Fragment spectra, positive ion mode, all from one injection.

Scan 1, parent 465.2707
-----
72.0811;100% C4H10N+
146.1177;37% C7H16NO2+
221.0924;30% C11H13N2O3+
303.0495;29%
136.0758;29% C8H10NO+
245.1861;16% C12H25N2O3+
320.1605;11% C16H22N3O4+ loss of C7H15NO2
193.0974;7% C10H13N2O2+
148.0757;6% C9H10NO+
129.1022;5% C6H13N2O+
275.1390;4% C15H19N2O3+ loss of C8H18N2O3
85.0285;3%
304.0528;2%
91.0543;2%
-----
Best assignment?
C23H37N4O6+; most likely C23H36N4O6 as [M+H]+. No structure assigned. Class: Polypeptides. Estimated probability 0.99. RT = 509 s.
Chance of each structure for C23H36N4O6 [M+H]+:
- COC(=O)C(CC(C)C)NC(=O)C(NC(=O)CNC(=O)C(N)Cc1ccc(O)cc1)C(C)C (in silico): 0.12
- other: 0.88

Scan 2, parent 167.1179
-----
167.1181;100% precursor
137.1075;45% C8H13N2+ loss of CH2O
149.1075;44% C9H13N2+ loss of H2O
84.9599;11%
120.9809;5%
102.9703;5%
107.0856;4% C8H11+ loss of CH4N2O
134.0840;3%
136.0995;3%
124.0996;3%
139.0755;2%
93.0699;2% C7H9+ loss of C2H6N2O
121.0653;2%
121.1012;2%
-----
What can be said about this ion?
The ion is C9H15N2O+. Estimated probability 0.99. RT = 510 s

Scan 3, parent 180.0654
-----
94.0652;100% C6H8N+ loss of C3H2O3
180.0656;31% precursor
136.0758;10% C8H10NO+ loss of CO2
162.0551;10% C9H8NO2+ loss of H2O
138.0550;9% C7H8NO2+ loss of C2H2O
95.0491;4%
120.0445;3% C7H6NO+ loss of C2H4O2
-----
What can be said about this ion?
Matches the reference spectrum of 4-Acetamidobenzoic acid. Formula C9H9NO3, ion [M+H]+, structure CC(=O)Nc1ccc(C(=O)O)cc1. (Benzenoids > Benzene and substituted derivatives). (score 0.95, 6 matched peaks). RT = 511 s

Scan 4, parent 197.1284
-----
84.0445;100% C4H6NO+ loss of C6H11NO
86.0965;72% C5H12N+ loss of C5H5NO2
129.0659;32% C5H9N2O2+ loss of C5H8
197.1286;14% precursor
169.1336;3%
151.0391;3%
179.0338;3%
-----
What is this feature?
The ion is C10H17N2O2+. Class: Carboxylic acids and derivatives. Estimated probability 0.93. RT = 514 s

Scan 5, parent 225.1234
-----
86.0965;100% C5H12N+ loss of C6H5NO3
84.0446;78% C4H6NO+ loss of C7H11NO2
197.1286;35% C10H17N2O2+ loss of CO
129.0659;32% C5H9N2O2+ loss of C6H8O
225.1241;5% precursor
169.1337;4% C9H17N2O+ loss of C2O2
207.0652;4%
161.0599;3%
179.0701;2%
112.0393;2%
-----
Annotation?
The ion is C11H17N2O3+. Class: Carboxylic acids and derivatives. Estimated probability 1.00. RT = 516 s.
Chance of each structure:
- Pyroglutamylleucine, CC(C)CC(NC(=O)C1CCC(=O)N1)C(=O)O as [M+H-H2O]+: 0.14
- CC(C)CC1NC(=O)C(CCC(=O)O)NC1=O as [M+H-H2O]+: 0.13
- CC(C)CC1NC(=O)C2CC(=O)CN2C1=O as [M+H]+ (in silico): 0.03
- other: 0.70

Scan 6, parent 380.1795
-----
380.1798;100% precursor
283.1262;30% C11H20N2NaO5+ loss of C5H7NO
170.0425;19% C5H9NNaO4+
237.1210;11% C10H18N2NaO3+ loss of C6H9NO3
138.0526;5% C5H9NNaO2+
265.1159;5% C11H18N2NaO4+ loss of C5H9NO2
362.1692;5% C16H25N3NaO5+ loss of H2O
187.1077;4% C8H15N2O3+ loss of C8H12NNaO3
253.1160;3% C10H18N2NaO4+ loss of C6H9NO2
152.0316;3% C5H7NNaO3+
72.0811;3% C4H10N+
350.1697;2% C15H25N3NaO5+ loss of CH2O
106.0652;2% C7H8N+
160.0430;2%
-----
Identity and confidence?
C16H27N3NaO6+; most likely C16H27N3O6 as [M+Na]+. No structure assigned. Estimated probability 0.96. RT = 517 s

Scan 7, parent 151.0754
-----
151.0755;100% precursor
123.0804;28% C8H11O+ loss of CO
95.0856;13% C7H11+ loss of C2O2
105.0700;3% C8H9+ loss of CH2O2
108.0570;2%
93.0700;2% C7H9+ loss of C2H2O2
83.0492;1% C5H7O+ loss of C4H4O
81.0700;1% C6H9+ loss of C3H2O2
95.0492;1% C6H7O+ loss of C3H4O
79.0544;1% C6H7+ loss of C3H4O2
-----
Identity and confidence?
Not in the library, but it fragments like 4-Methylcatechol (Cc1ccc(O)c(O)c1) offset by +26.0157 = +C2H2. Formula C9H10O2, [M+H]+. Reads as C2H2 more (two carbons and a double bond). The scaffold is a hypothesis. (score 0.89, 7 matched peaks). RT = 517 s

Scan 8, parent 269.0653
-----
180.0418;100% C9H8O4+•
181.0496;48% C9H9O4+ loss of C3H4O3
233.0445;41% C12H9O5+ loss of 2 H2O
269.0652;26% precursor
251.0547;26% C12H11O6+ loss of H2O
205.0497;22% C11H9O4+ loss of CH2O2 + H2O
177.0548;11% C10H9O3+ loss of C2H4O4
209.0446;11% C10H9O5+ loss of C2H4O2
163.0391;11% C9H7O3+ loss of C3H6O4
207.0654;8% C11H11O4+ loss of CH2O3
153.0546;5% C8H9O3+ loss of C4H4O4
161.0596;3%
223.0596;3%
135.0441;3%
-----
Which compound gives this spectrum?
The ion is C12H13O7+. Estimated probability 0.99. RT = 518 s

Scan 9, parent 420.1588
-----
176.1071;100% C11H14NO+
160.0428;34% C6H10NO2S+
86.0602;28% C4H8NO+
176.0711;21% C10H10NO2+
88.0758;17% C4H10NO+
70.0655;14% C4H8N+
420.1598;14% precursor
114.0009;12% C4H4NOS+
87.0680;11%
114.0373;11% C5H8NS+
192.0477;10% C10H10NOS+
106.0651;9% C7H8N+
91.0542;5% C7H7+
204.1021;5% C12H14NO2+
-----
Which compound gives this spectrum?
C20H26N3O5S+; most likely C20H25N3O5S as [M+H]+. No structure assigned. Class: Peptidomimetics. Estimated probability 0.97. RT = 520 s.
Chance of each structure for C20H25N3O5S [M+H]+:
- CC(=O)C(C)NC(C(=O)NC1C(=O)N2C1SC(C)(C)C2C(=O)O)c1ccccc1 (in silico): 0.15
- other: 0.85

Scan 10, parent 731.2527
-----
106.0652;100% C7H8N+
333.0901;23%
160.0428;17% C6H10NO2S+
201.0659;16%
223.1079;15% C11H15N2O3+
249.0904;13%
173.0710;10% C10H9N2O+
259.0710;9%
178.0864;9% C10H12NO2+
334.1191;9%
382.1436;8%
200.0378;7% C8H10NO3S+
146.0601;6% C9H8NO+
114.0372;6% C5H8NS+
-----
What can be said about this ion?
C33H43N6O9S2+; most likely C33H42N6O9S2 as [M+H]+. No structure assigned. Class: Carboxylic acids and derivatives. Estimated probability 0.91. RT = 522 s.
Chance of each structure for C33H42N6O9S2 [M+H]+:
- COC(=O)C(NC(=O)C(NC(=O)C(NC(=O)C(N)c1ccccc1)C1NC(C(=O)O)C(C)(C)S1)c1ccccc1)C1NC(C(=O)O)C(C)(C)S1 (in silico): 0.15
- other: 0.85

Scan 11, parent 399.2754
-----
170.0601;100% C11H8NO+
382.2490;53% C23H32N3O2+ loss of NH3
238.1227;36% C16H16NO+ loss of C7H19N3O
145.1336;25% C7H17N2O+
399.2759;21% precursor
144.0808;20% C10H10N+
182.0601;20% C12H8NO+
86.0965;14% C5H12N+
171.0918;10% C11H11N2+
200.1417;10%
141.1022;9% C7H13N2O+
227.1545;9% C15H19N2+ loss of C8H16N2O2
128.1070;8% C7H14NO+
159.0919;8% C10H11N2+
-----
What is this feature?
C23H35N4O2+; most likely C23H34N4O2 as [M+H]+. No structure assigned. Class: Carboxylic acids and derivatives. Estimated probability 0.98. RT = 523 s.
Chance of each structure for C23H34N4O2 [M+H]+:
- CC(=O)NCCCCCNC(=O)C1Cc2c[nH]c3cccc(c23)C(CC(C)C)N1 (in silico): 0.14
- other: 0.86

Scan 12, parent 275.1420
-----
174.0585;100% C7H12NO2S+ loss of C5H11NO
275.1422;93% precursor
128.0529;89% C6H10NS+ loss of C6H13NO3
102.0914;27% C5H12NO+ loss of C7H11NO2S
100.0393;24% C4H6NO2+ loss of C8H17NOS
229.1370;12% C11H21N2OS+ loss of CH2O2
146.0634;10% C6H12NOS+ loss of C6H11NO2
143.1180;9% C7H15N2O+ loss of C5H8O2S
102.0372;5% C4H8NS+ loss of C8H15NO3
87.0264;3%
86.0060;2%
-----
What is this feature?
Best ion formula, uncertain: C12H23N2O3S+. Class: Carboxylic acids and derivatives. Estimated probability 0.61. RT = 523 s

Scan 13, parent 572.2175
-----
106.0652;100% C7H8N+
223.1079;19% C11H15N2O3+
333.0902;15%
178.0863;13% C10H12NO2+
206.0812;7% C11H12NO3+
173.0710;7% C10H9N2O+
160.0428;7% C6H10NO2S+
201.0659;7%
118.0651;7% C8H8N+
163.0867;6% C9H11N2O+
249.0902;6%
259.0710;6%
200.0377;5% C8H10NO3S+
146.0600;5% C9H8NO+
-----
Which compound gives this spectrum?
C27H34N5O7S+; most likely C27H33N5O7S as [M+H]+. No structure assigned. Estimated probability 0.94. RT = 524 s

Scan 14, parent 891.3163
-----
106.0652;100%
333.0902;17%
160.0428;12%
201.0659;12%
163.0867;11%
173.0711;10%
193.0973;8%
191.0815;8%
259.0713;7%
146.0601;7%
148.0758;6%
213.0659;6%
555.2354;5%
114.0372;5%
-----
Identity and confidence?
Unknown. RT = 525 s

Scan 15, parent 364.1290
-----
164.0707;100% C9H10NO2+
118.0652;80% C8H8N+
364.1295;36% precursor
91.0543;33% C7H7+
261.1022;25% C17H13N2O+ loss of C3H5NO3
206.0966;23% C15H12N+ loss of C5H6N2O4
192.0657;20% C10H10NO3+ loss of C10H8N2O
146.0601;15% C9H8NO+
173.0711;11% C10H9N2O+ loss of C10H9NO3
231.0763;6% C12H11N2O3+ loss of C8H7NO
233.1072;5% C16H13N2+ loss of C4H5NO4
107.0490;3%
183.0560;2%
130.0650;2%
-----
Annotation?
The ion is C20H18N3O4+. Estimated probability 0.91. RT = 526 s

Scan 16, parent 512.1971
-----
106.0652;100% C7H8N+
189.0693;54%
160.0428;11% C6H10NO2S+
143.0638;9% C6H11N2S+
322.1217;7%
305.0949;7%
145.0794;6% C6H13N2S+
114.0372;6% C5H8NS+
118.0651;5% C8H8N+
128.0529;5% C6H10NS+
146.0600;3%
187.0535;3%
151.0867;3%
79.0544;3%
-----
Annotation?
C25H30N5O5S+; most likely C25H29N5O5S as [M+H]+. No structure assigned. Estimated probability 0.92. RT = 527 s

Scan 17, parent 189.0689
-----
189.0694;100% precursor
86.0601;46% C4H8NO+ loss of C3H5NOS
114.0373;41% C5H8NS+ loss of C2H5NO2
160.0427;28% C6H10NO2S+ loss of CH3N
143.0638;23% C6H11N2S+ loss of CH2O2
74.0061;11% C2H4NS+ loss of C5H9NO2
165.0215;10%
87.0264;10% C4H7S+ loss of C3H6N2O2
86.0965;8% C5H12N+ loss of C2HNO2S
89.0168;7% C2H5N2S+ loss of C5H8O2
116.0707;7% C5H10NO2+ loss of C2H3NS
70.0654;6% C4H8N+ loss of C3H5NO2S
83.0606;5% C4H7N2+ loss of C3H6O2S
133.0316;4% C5H9O2S+ loss of C2H4N2
-----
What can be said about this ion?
The ion is C7H13N2O2S+. Class: Carboxylic acids and derivatives. Estimated probability 1.00. RT = 528 s

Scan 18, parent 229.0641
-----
212.0377;100% C9H10NO3S+ loss of NH3
229.0643;78% precursor
186.0584;14% C8H12NO2S+ loss of HNCO
108.0444;12% C6H6NO+ loss of C3H7NO2S
158.0272;10% C6H8NO2S+ loss of C3H5NO
82.0653;10% C5H8N+ loss of C4H5NO3S
125.0710;9% C6H9N2O+ loss of C3H4O2S
86.0965;5%
184.0429;4%
132.0114;3%
98.0602;3%
183.0587;2%
140.0527;2%
98.0238;2%
-----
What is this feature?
The ion is C9H13N2O3S+. Class: Carboxylic acids and derivatives. Estimated probability 0.99. RT = 532 s

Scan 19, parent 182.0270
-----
182.0272;100% precursor
164.0166;90% C8H6NOS+ loss of H2O
136.0217;10% C7H6NS+ loss of CH2O2
152.0166;5% C7H6NOS+ loss of CH2O
124.0216;5% C6H6NS+ loss of C2H2O2
86.0060;3%
129.9957;2%
-----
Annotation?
C8H8NO2S+; most likely C8H7NO2S as [M+H]+. No structure assigned. Estimated probability 0.88. RT = 533 s.
Chance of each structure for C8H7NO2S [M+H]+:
- OCc1ccc(-c2nccs2)o1 (in silico): 0.21
- other: 0.79

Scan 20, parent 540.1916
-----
106.0652;100% C7H8N+
174.0583;21% C7H12NO2S+
160.0428;19% C6H10NO2S+
191.0844;15% C7H15N2O2S+
217.0644;15%
128.0529;15% C6H10NS+
200.0377;12% C8H10NO3S+
333.0903;11%
350.1173;10%
381.1591;10%
364.1293;9%
163.0866;9% C9H11N2O+
324.1373;8%
114.0373;7% C5H8NS+
-----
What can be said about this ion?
C26H30N5O6S+; most likely C26H29N5O6S as [M+H]+. No structure assigned. Class: Peptidomimetics. Estimated probability 0.91. RT = 535 s

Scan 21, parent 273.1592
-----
188.0707;100% C11H10NO2+ loss of C5H11N
146.0601;56% C9H8NO+ loss of C7H13NO
256.1332;29% C16H18NO2+ loss of NH3
144.0808;12% C10H10N+ loss of C6H11NO2
118.0652;11% C8H8N+ loss of C8H13NO2
130.0652;6% C9H8N+ loss of C7H13NO2
170.0602;4%
120.9660;4%
205.0970;3%
-----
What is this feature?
The ion is C16H21N2O2+. Estimated probability 0.99. RT = 535 s

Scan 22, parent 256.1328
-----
188.0708;100% C11H10NO2+ loss of C5H8
146.0602;78% C9H8NO+ loss of C7H10O
118.0652;18% C8H8N+ loss of C8H10O2
144.0809;15% C10H10N+ loss of C6H8O2
256.1341;9% precursor
130.0652;8% C9H8N+ loss of C7H10O2
198.1124;6%
134.0965;6% C9H12N+ loss of C7H6O2
170.0602;5% C11H8NO+ loss of C5H10O
210.1126;5%
152.1070;4%
-----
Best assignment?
The ion is C16H18NO2+. Estimated probability 0.99. RT = 536 s

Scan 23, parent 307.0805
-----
267.0498;100% C12H11O7+ loss of C3H4
247.0600;95% C13H11O5+ loss of C2H4O2
181.0496;81% C9H9O4+ loss of C6H6O3
265.0705;64% C13H13O6+ loss of C2H2O
289.0702;58% C15H13O6+ loss of H2O
205.0497;55% C11H9O4+ loss of C4H6O3
223.0603;44% C11H11O5+ loss of C4H4O2
177.0547;28% C10H9O3+ loss of C5H6O4
307.0803;15% precursor
219.0653;15% C12H11O4+ loss of C3H4O3
201.0545;11% C12H9O3+ loss of C3H6O4
153.0549;10% C8H9O3+ loss of C7H6O4
249.0399;8% C12H9O6+ loss of C3H6O
231.0290;6% C12H7O5+ loss of C3H8O2
-----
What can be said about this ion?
Best ion formula, uncertain: C15H15O7+. Estimated probability 0.69. RT = 547 s.
Chance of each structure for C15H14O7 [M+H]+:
- COC1CC(c2c(O)cc3cc(C)oc(=O)c3c2O)OC1=O: 0.33
- other: 0.67

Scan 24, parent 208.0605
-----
208.0606;100% precursor
180.0654;53% C9H10NO3+ loss of CO
139.0390;13% C7H7O3+ loss of C3H3NO
121.0284;3% C7H5O2+ loss of C3H5NO2
149.0599;2%
84.9597;2%
190.1078;1%
162.0545;1%
121.0644;1%
-----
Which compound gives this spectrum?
The ion is C10H10NO4+. Estimated probability 0.99. RT = 551 s

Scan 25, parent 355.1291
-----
337.1181;100% C19H17N2O4+ loss of H2O
309.1227;17% C18H17N2O3+ loss of CH2O2
157.0761;13% C10H9N2+ loss of C9H10O5
104.0495;10% C7H6N+
161.0597;9% C10H9O2+ loss of C9H10N2O3
179.0703;5% C10H11O3+ loss of C9H8N2O2
189.0547;5% C11H9O3+ loss of C8H10N2O2
355.1287;4% precursor
253.1335;4%
160.0757;3%
281.1280;3%
206.0813;3%
188.0705;3%
163.0390;3%
-----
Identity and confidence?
C19H19N2O5+; most likely C19H18N2O5 as [M+H]+. No structure assigned. Estimated probability 0.95. RT = 552 s

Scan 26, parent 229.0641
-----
212.0377;100% C9H10NO3S+ loss of NH3
229.0642;71% precursor
186.0583;14% C8H12NO2S+ loss of HNCO
108.0443;13% C6H6NO+ loss of C3H7NO2S
82.0653;11% C5H8N+ loss of C4H5NO3S
158.0271;10% C6H8NO2S+ loss of C3H5NO
125.0710;10% C6H9N2O+ loss of C3H4O2S
184.0428;4%
132.0114;3%
80.0496;3%
98.0601;3%
86.9900;2%
183.0587;2%
105.0005;2%
-----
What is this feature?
The ion is C9H13N2O3S+. Class: Carboxylic acids and derivatives. Estimated probability 0.99. RT = 553 s

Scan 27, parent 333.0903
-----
173.0712;100% C10H9N2O+ loss of C6H8O3S
87.0264;99% C4H7S+
333.0910;98% precursor
259.0712;98% C13H11N2O4+ loss of C3H6S
201.0661;92% C11H9N2O2+ loss of C5H8O2S
146.0602;72% C9H8NO+ loss of C7H9NO3S
91.0542;62% C7H7+
213.0660;58% C12H9N2O2+ loss of C4H8O2S
118.0652;48% C8H8N+
303.0858;44%
275.1097;42%
75.0266;41% C3H7S+
157.0762;37% C10H9N2+ loss of C6H8O4S
267.0502;36%
-----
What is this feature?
Best ion formula, uncertain: C16H17N2O4S+. Estimated probability 0.69. RT = 554 s

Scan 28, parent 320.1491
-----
302.1381;100% C17H20NO4+ loss of H2O
242.1177;60% C15H16NO2+ loss of C2H6O3
320.1500;21% precursor
284.1275;17% C17H18NO3+ loss of 2 H2O
270.1118;16% C16H16NO3+ loss of CH6O2
224.1070;13% C15H14NO+ loss of C2H8O4
200.0703;11% C12H10NO2+ loss of C5H12O3
214.1227;9% C14H16NO+ loss of C3H6O4
190.0862;9% C11H12NO2+ loss of C6H10O3
120.0809;8% C8H10N+
87.0263;7%
182.0599;7%
227.0935;6%
91.0543;5% C7H7+
-----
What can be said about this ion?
C17H22NO5+; most likely C17H21NO5 as [M+H]+. No structure assigned. Estimated probability 0.93. RT = 555 s

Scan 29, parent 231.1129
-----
120.0809;100% C8H10N+ loss of C5H5NO2
84.0445;33% C4H6NO+ loss of C9H9NO
186.0915;27% C12H12NO+ loss of CH3NO
231.1129;9% precursor
214.0324;6%
119.0731;3%
103.0542;3%
91.0543;3%
158.0966;2%
-----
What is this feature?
The ion is C13H15N2O2+. Estimated probability 1.00. RT = 557 s

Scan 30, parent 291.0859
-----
153.0547;100% C8H9O3+ loss of C7H6O3
139.0390;67% C7H7O3+ loss of C8H8O3
291.0864;25% precursor
127.0390;16% C6H7O3+ loss of C9H8O3
251.0550;15% C12H11O6+ loss of C3H4
267.0498;12%
85.0286;10% C4H5O2+
205.0497;10% C11H9O4+ loss of C4H6O2
249.0758;10% C13H13O5+ loss of C2H2O
203.0702;9% C12H11O3+ loss of C3H4O3
231.0653;7% C13H11O4+ loss of C2H4O2
207.0654;7% C11H11O4+ loss of C4H4O2
161.0598;6% C10H9O2+ loss of C5H6O4
245.0805;6% C14H13O4+ loss of CH2O2
-----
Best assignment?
C15H15O6+; most likely C15H14O6 as [M+H]+. No structure assigned. Estimated probability 0.82. RT = 563 s

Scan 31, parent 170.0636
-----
152.0530;100% C8H10NS+ loss of H2O
86.0060;30% C3H4NS+ loss of C5H8O
170.0625;12% precursor
124.0217;12% C6H6NS+ loss of C2H6O
98.0059;8% C4H4NS+ loss of C4H8O
137.0294;7%
150.0374;7%
116.0166;6% C4H6NOS+ loss of C4H6
128.1434;5%
123.0138;4%
118.0653;3%
124.0757;2%
110.0683;2%
-----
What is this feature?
C8H12NOS+; most likely C8H11NOS as [M+H]+. No structure assigned. Estimated probability 0.97. RT = 564 s.
Chance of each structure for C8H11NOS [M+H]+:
- 2-cyclopropyl-1-(1,3-thiazol-2-yl)ethanol, OC(CC1CC1)c1nccs1: 0.06
- OC1(c2nccs2)CCCC1 (in silico): 0.04
- other: 0.90

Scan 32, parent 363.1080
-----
267.0499;100% C12H11O7+ loss of C6H8O
181.0496;31% C9H9O4+ loss of C9H10O4
291.0495;22%
345.0973;15% C18H17O7+ loss of H2O
247.0603;9% C13H11O5+ loss of C5H8O3
265.0707;8% C13H13O6+ loss of C5H6O2
249.0393;4% C12H9O6+ loss of C6H10O2
327.0857;3% C18H15O6+ loss of 2 H2O
99.0441;3%
273.0392;3%
177.0549;3% C10H9O3+ loss of C8H10O5
205.0490;2% C11H9O4+ loss of C7H10O4
303.0868;2% C16H15O6+ loss of C2H4O2
-----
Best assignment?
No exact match. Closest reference: 6,8-dihydroxy-7-[(2R,4R)-4-methoxy-5-oxooxolan-2-yl]-3-methylisochromen-1-one, COC1CC(c2c(O)cc3cc(C)oc(=O)c3c2O)OC1=O ([M+H]+ 307.0812), shifted by +56.0262 (+C3H4O). That gives C18H18O8 ([M+H]+). The link is tentative. RT = 565 s

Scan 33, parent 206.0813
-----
118.0652;100% C8H8N+ loss of C3H4O3
188.0707;78% C11H10NO2+ loss of H2O
130.0652;71% C9H8N+ indolylmethyl (quinolinium)
160.0758;69% C10H10NO+ loss of CH2O2
146.0601;57% C9H8NO+ loss of C2H4O2
206.0813;55% precursor
170.0602;51% C11H8NO+ loss of 2 H2O
132.0808;24% C9H10N+ loss of C2H2O3
144.0809;16% C10H10N+ loss of CH2O3
131.0731;8%
142.0652;8% C10H8N+ loss of CH2O2 + H2O
115.0543;4% C9H7+ loss of C2H5NO3
143.0729;4%
117.0573;3%
-----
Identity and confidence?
Indolelactic acid, C11H11NO3, [M+H]+, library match (level 2). SMILES O=C(O)C(O)Cc1c[nH]c2ccccc12. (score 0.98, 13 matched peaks). RT = 566 s

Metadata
Species: Ampelomyces
Acquired on: Q Exactive
Study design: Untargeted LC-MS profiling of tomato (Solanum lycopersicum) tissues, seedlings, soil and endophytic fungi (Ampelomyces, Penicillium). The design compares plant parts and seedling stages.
Material: fungal Filtrate
Extract: methanol-water (1:1)
Method: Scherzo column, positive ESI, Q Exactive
Data set: Tomato Endophyte Positive Mode
Repository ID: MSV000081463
